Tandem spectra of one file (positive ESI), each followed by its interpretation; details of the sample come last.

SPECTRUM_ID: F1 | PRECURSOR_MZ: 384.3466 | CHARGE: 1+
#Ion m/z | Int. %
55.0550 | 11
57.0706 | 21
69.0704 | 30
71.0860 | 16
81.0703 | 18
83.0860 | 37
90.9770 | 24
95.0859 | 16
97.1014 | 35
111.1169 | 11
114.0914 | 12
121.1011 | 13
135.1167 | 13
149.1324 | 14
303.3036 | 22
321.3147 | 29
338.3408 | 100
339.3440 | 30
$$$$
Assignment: C23H46NO3+; most likely C23H45NO3 as [M+H]+. No structure assigned. Confidence 0.94. tR 7.0 min.
Chance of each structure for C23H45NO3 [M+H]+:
- 23-amino-23-oxotricosanoic acid, NC(=O)CCCCCCCCCCCCCCCCCCCCCC(=O)O 14%
- none of these 86%
Peak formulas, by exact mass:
- 55.0550: C4H7+
- 57.0706: C4H9+
- 69.0704: C5H9+
- 71.0860: C5H11+
- 81.0703: C6H9+
- 83.0860: C6H11+
- 95.0859: C7H11+
- 97.1014: C7H13+
- 111.1169: C8H15+
- 114.0914: C6H12NO+
- 121.1011: C9H13+
- 135.1167: C10H15+
- 149.1324: C11H17+
- 303.3036: C22H39+ (loss of CH7NO3)
- 321.3147: C22H41O+ (loss of CH5NO2)
- 338.3408: C22H44NO+ (loss of CH2O2)

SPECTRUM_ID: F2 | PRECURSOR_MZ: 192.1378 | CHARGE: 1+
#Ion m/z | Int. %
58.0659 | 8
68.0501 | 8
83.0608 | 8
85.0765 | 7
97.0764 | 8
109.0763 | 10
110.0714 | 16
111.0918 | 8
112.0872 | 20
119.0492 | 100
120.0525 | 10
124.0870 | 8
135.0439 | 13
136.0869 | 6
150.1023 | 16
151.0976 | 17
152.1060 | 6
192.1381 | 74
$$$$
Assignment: The ion is C12H18NO+. Confidence 1.00. tR 7.3 min.
Peak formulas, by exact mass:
- 58.0659: C3H8N+
- 68.0501: C4H6N+
- 119.0492: C8H7O+ (loss of C4H11N)
- 152.1060: C9H14NO+ (loss of C3H4)
- 192.1381: C12H18NO+ precursor

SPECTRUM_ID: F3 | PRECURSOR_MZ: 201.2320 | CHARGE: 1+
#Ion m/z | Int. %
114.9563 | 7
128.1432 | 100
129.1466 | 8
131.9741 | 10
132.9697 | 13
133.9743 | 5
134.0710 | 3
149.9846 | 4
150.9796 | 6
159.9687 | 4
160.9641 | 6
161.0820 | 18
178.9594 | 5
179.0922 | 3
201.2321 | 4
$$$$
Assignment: C12H29N2+; most likely C12H28N2 as [M+H]+. No structure assigned. Confidence 0.92. tR 7.3 min.
Chance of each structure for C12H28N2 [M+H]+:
- N,N,N',N'-tetraethylbutane-1,4-diamine, CCN(CC)CCCCN(CC)CC 34%
- none of these 66%
Peak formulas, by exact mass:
- 128.1432: C8H18N+ (loss of C4H11N)
- 201.2321: C12H29N2+ precursor

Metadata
Source: Homo sapiens
Acquired on: Q Exactive
This injection: material: blood plasma
Study: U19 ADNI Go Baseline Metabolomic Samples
Tags: plasma
